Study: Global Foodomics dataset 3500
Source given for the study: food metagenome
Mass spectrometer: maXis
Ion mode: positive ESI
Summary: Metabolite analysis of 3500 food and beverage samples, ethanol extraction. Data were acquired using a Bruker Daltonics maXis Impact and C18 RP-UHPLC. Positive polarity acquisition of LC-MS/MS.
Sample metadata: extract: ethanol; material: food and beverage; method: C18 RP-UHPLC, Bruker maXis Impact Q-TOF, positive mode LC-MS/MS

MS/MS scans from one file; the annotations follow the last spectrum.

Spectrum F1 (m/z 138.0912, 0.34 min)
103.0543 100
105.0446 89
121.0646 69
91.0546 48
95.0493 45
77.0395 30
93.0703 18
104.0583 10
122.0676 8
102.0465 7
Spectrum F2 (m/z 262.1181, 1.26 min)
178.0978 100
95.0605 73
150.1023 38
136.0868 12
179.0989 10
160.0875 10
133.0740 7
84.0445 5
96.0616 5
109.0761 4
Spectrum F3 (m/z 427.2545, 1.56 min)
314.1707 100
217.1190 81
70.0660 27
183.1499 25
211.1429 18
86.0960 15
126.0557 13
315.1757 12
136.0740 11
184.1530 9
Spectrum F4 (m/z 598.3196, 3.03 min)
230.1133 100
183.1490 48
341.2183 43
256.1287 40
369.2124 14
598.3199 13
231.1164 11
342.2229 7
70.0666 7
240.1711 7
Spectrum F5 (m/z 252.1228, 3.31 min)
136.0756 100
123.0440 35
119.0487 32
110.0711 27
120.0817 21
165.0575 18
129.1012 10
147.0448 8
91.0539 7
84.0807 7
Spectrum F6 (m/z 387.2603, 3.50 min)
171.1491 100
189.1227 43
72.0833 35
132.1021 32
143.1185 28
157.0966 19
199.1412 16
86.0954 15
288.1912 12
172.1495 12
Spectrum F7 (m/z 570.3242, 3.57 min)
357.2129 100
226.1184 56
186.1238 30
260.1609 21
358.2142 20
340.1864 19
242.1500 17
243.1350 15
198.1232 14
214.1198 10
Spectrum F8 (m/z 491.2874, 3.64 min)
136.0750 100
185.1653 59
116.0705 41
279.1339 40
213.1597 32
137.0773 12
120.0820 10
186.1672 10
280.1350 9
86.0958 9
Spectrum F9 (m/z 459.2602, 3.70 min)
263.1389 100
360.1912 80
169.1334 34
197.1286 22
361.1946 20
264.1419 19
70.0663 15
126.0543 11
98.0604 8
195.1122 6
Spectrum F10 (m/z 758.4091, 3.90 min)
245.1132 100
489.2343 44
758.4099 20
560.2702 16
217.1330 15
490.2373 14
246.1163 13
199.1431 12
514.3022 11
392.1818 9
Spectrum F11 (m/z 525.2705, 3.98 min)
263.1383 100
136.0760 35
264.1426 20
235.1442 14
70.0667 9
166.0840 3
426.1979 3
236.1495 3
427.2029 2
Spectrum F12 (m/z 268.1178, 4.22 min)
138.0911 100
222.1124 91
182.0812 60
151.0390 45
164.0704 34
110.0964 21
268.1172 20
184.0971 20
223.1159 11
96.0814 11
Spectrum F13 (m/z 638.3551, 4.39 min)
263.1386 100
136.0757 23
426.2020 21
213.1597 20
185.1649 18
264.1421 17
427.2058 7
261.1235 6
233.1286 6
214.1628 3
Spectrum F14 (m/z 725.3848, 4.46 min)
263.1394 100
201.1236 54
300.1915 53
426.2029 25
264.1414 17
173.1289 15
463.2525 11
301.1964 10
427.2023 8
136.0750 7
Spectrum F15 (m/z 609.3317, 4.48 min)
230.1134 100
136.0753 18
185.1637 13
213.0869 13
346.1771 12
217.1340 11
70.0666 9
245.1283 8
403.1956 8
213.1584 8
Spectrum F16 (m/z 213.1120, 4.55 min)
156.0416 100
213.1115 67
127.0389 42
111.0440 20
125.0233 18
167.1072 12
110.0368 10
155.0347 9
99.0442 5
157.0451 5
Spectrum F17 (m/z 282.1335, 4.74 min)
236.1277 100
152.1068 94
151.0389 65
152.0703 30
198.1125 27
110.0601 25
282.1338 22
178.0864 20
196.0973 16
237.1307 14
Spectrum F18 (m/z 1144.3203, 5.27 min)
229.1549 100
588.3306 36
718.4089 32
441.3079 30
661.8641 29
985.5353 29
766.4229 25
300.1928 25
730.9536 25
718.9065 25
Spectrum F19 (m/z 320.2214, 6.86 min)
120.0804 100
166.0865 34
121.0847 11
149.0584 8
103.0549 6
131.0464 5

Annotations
F1 (138.0912): The ion is C8H12NO+. Class: Benzene and substituted derivatives.
Peak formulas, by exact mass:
  121.0646 = C8H9O+ (loss of NH3)
  103.0543 = C8H7+ (loss of H2O + NH3)
  95.0493 = C6H7O+ (loss of C2H5N)
  93.0703 = C7H9+ (loss of CH3NO)
  91.0546 = C7H7+ (loss of CH5NO)
  77.0395 = C6H5+ (loss of C2H7NO)
F2 (262.1181): The ion is C13H16N3O3+.
Peak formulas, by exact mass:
  178.0978 = C9H12N3O+ (loss of C4H4O2)
  160.0875 = C9H10N3+ (loss of C4H6O3)
  150.1023 = C8H12N3+ (loss of C5H4O3)
  136.0868 = C7H10N3+ (loss of C6H6O3)
  109.0761 = C6H9N2+ (loss of C7H7NO3)
  95.0605 = C5H7N2+ (loss of C8H9NO3)
  84.0445 = C4H6NO+ (loss of C9H10N2O2)
F3 (427.2545): Likely formula C20H34N4O6 ([M+H]+, ion C20H35N4O6+). Class: Polypeptides.
Peak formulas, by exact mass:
  314.1707 = C14H24N3O5+ (loss of C6H11NO)
  217.1190 = C9H17N2O4+
  183.1499 = C10H19N2O+
  136.0740 = C6H8N4+•
  126.0557 = C6H8NO2+
  86.0960 = C5H12N+
  70.0660 = C4H8N+
Ranked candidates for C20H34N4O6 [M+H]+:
  CC(C)CC(N)C(=O)N1CCCC1C(=O)N1CCCC1C(=O)NC(C(=O)O)C(C)O (in silico), p=0.12
  CCC(C)C(N)C(=O)N1CCCC1C(=O)N1CCCC1C(=O)NC(C(=O)O)C(C)O (in silico), p=0.08
  something else, p=0.80
F4 (598.3196): Likely formula C26H43N7O9 ([M+H]+, ion C26H44N7O9+). Class: Polypeptides.
Peak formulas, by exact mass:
  598.3199 = precursor
  341.2183 = C16H29N4O4+
  256.1287 = C11H18N3O4+
  240.1711 = C12H22N3O2+
  230.1133 = C9H16N3O4+
  183.1490 = C10H19N2O+
Ranked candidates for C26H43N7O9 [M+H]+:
  CCC(C)C(NC(=O)C1CCCN1C(=O)CNC(=O)C(N)C(C)O)C(=O)N1CCCC1C(=O)NC(CC(N)=O)C(=O)O (in silico), p=0.15
  something else, p=0.85
F5 (252.1228): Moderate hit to Tyr-C4:0, CCCC(=O)NC(Cc1ccc(O)cc1)C(=O)O; C13H17NO4 as [M+H]+. The formula is firmer than the structure.
Peak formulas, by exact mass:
  165.0575 = C12H7N+•
  147.0448 = C9H7O2+ (loss of C4H11NO2)
  136.0756 = C8H10NO+ (loss of C5H8O3)
  123.0440 = C7H7O2+ (loss of C6H11NO2)
  119.0487 = C8H7O+ (loss of C5H11NO3)
  91.0539 = C7H7+ (loss of C6H11NO4)
F6 (387.2603): Likely formula C18H34N4O5 ([M+H]+, ion C18H35N4O5+). Class: Polypeptides.
Peak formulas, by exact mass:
  288.1912 = C13H26N3O4+ (loss of C5H9NO)
  189.1227 = C8H17N2O3+ (loss of C10H18N2O2)
  171.1491 = C9H19N2O+
  157.0966 = C7H13N2O2+
  143.1185 = C7H15N2O+
  132.1021 = C6H14NO2+
F7 (570.3242): Likely formula C25H43N7O8 ([M+H]+, ion C25H44N7O8+).
Peak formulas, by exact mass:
  357.2129 = C16H29N4O5+
  340.1864 = C16H26N3O5+
  243.1350 = C12H15N6+
  242.1500 = C11H20N3O3+
  226.1184 = C10H16N3O3+
  198.1232 = C9H16N3O2+
  186.1238 = C8H16N3O2+
Ranked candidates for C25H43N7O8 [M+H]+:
  CC(C)CC(NC(=O)C(CCC(N)=O)NC(=O)C1CCCN1C(=O)C(NC(=O)C(N)CC(N)=O)C(C)C)C(=O)O (in silico), p=0.11
  CCC(C)C(NC(=O)C(CCC(N)=O)NC(=O)C1CCCN1C(=O)C(NC(=O)C(N)CC(N)=O)C(C)C)C(=O)O (in silico), p=0.08
  something else, p=0.81
F8 (491.2874): Likely formula C25H38N4O6 ([M+H]+, ion C25H39N4O6+). Class: Polypeptides.
Peak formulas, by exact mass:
  279.1339 = C14H19N2O4+
  213.1597 = C11H21N2O2+
  185.1653 = C10H21N2O+
  136.0750 = C8H10NO+
  116.0705 = C5H10NO2+
  86.0958 = C5H12N+
Ranked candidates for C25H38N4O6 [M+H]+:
  CC(C)CC(N)C(=O)NC(C(=O)NC(Cc1ccc(O)cc1)C(=O)N1CCCC1C(=O)O)C(C)C (in silico), p=0.08
  CCC(C)C(N)C(=O)NC(C(=O)NC(Cc1ccc(O)cc1)C(=O)N1CCCC1C(=O)O)C(C)C (in silico), p=0.03
  something else, p=0.89
F9 (459.2602): Likely formula C24H34N4O5 ([M+H]+, ion C24H35N4O5+). Class: Polypeptides.
Peak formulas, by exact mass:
  360.1912 = C19H26N3O4+ (loss of C5H9NO)
  263.1389 = C14H19N2O3+ (loss of C10H16N2O2)
  197.1286 = C10H17N2O2+
  195.1122 = C10H15N2O2+
  169.1334 = C9H17N2O+
  126.0543 = C6H8NO2+
  98.0604 = C5H8NO+
Ranked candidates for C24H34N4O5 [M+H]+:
  CC(C)C(N)C(=O)N1CCCC1C(=O)N1CCCC1C(=O)NC(Cc1ccccc1)C(=O)O (in silico), p=0.22
  something else, p=0.78
F10 (758.4091): Likely formula C37H55N7O10 ([M+H]+, ion C37H56N7O10+). Class: Carboxylic acids and derivatives.
Peak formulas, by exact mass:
  758.4099 = precursor
  560.2702 = C27H38N5O8+ (loss of C10H18N2O2)
  489.2343 = C24H33N4O7+
  245.1132 = C10H17N2O5+
  217.1330 = C13H17N2O+
  199.1431 = C10H19N2O2+
Ranked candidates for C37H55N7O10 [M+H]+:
  CC(NC(=O)C(NC(=O)C(N)C(C)C)C(C)C)C(=O)N1CCCC1C(=O)NC(Cc1ccccc1)C(=O)N1CCCC1C(=O)NC(CCC(=O)O)C(=O)O (in silico), p=0.12
  something else, p=0.88
F11 (525.2705): The ion is C28H37N4O6+. Class: Carboxylic acids and derivatives.
Peak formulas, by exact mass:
  263.1383 = C14H19N2O3+
  235.1442 = C13H19N2O2+
  136.0760 = C8H10NO+
F12 (268.1178): Likely formula C13H17NO5 ([M+H]+, ion C13H18NO5+). Class: Carboxylic acids and derivatives.
Peak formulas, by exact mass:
  268.1172 = precursor
  222.1124 = C12H16NO3+ (loss of CH2O2)
  184.0971 = C9H14NO3+ (loss of C4H4O2)
  182.0812 = C9H12NO3+ (loss of C4H6O2)
  164.0704 = C9H10NO2+ (loss of C4H8O3)
  151.0390 = C8H7O3+ (loss of C5H11NO2)
  138.0911 = C8H12NO+ (loss of C5H6O4)
  110.0964 = C7H12N+ (loss of C6H6O5)
  96.0814 = C6H10N+ (loss of C7H8O5)
Ranked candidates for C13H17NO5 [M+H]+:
  CC(=NC(C(=O)O)C(C)C)c1c(O)cc(C)oc1=O (in silico), p=0.23
  something else, p=0.77
F13 (638.3551): Likely formula C34H47N5O7 ([M+H]+, ion C34H48N5O7+). Class: Polypeptides.
Peak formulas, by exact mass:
  426.2020 = C23H28N3O5+
  263.1386 = C14H19N2O3+
  261.1235 = C14H17N2O3+
  233.1286 = C13H17N2O2+
  213.1597 = C11H21N2O2+
  185.1649 = C10H21N2O+
  136.0757 = C8H10NO+
F14 (725.3848): Likely formula C37H52N6O9 ([M+H]+, ion C37H53N6O9+). Class: Carboxylic acids and derivatives.
Peak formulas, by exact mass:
  427.2023 = C27H27N2O3+
  426.2029 = C23H28N3O5+
  300.1915 = C14H26N3O4+
  263.1394 = C14H19N2O3+
  201.1236 = C9H17N2O3+
  173.1289 = C8H17N2O2+
  136.0750 = C8H10NO+
Ranked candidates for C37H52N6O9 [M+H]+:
  CC(C)CC(NC(=O)C(N)CO)C(=O)NC(C(=O)NC(Cc1ccc(O)cc1)C(=O)N1CCCC1C(=O)NC(Cc1ccccc1)C(=O)O)C(C)C (in silico), p=0.10
  something else, p=0.90
F15 (609.3317): Unassigned.
F16 (213.1120): Likely formula C11H16O4 ([M+H]+, ion C11H17O4+).
Peak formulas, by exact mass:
  213.1115 = precursor
  167.1072 = C10H15O2+ (loss of CH2O2)
  156.0416 = C7H8O4+•
  155.0347 = C7H7O4+ (loss of C4H10)
  127.0389 = C6H7O3+ (loss of C5H10O)
  125.0233 = C6H5O3+ (loss of C5H12O)
  111.0440 = C6H7O2+ (loss of C5H10O2)
  99.0442 = C5H7O2+ (loss of C6H10O2)
Ranked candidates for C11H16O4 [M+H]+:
  CCCCC(O)c1cc(OC)cc(=O)o1, p=0.43
  something else, p=0.57
F17 (282.1335): Ion C14H20NO5+; neutral C14H19NO5, RDBE 6; structure open.
Peak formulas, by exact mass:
  282.1338 = precursor
  236.1277 = C13H18NO3+ (loss of CH2O2)
  198.1125 = C10H16NO3+ (loss of C4H4O2)
  196.0973 = C10H14NO3+ (loss of C4H6O2)
  178.0864 = C10H12NO2+ (loss of C4H8O3)
  152.1068 = C9H14NO+ (loss of C5H6O4)
  152.0703 = C8H10NO2+ (loss of C6H10O3)
  151.0389 = C8H7O3+ (loss of C6H13NO2)
  110.0601 = C6H8NO+ (loss of C8H12O4)
F18 (1144.3203): Unknown.
F19 (320.2214): C19H29NO3, seen as [M+H]+. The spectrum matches Phe-C10:0, CCCCCCCCCC(=O)NC(Cc1ccccc1)C(=O)O (MSI level 2). No standard was run, so an isomer is possible.
Peak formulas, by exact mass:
  166.0865 = C9H12NO2+ (piece *NC(Cc1ccccc1)C(=O)O)
  120.0804 = C8H10N+ phenylalanine immonium
  103.0549 = C8H7+
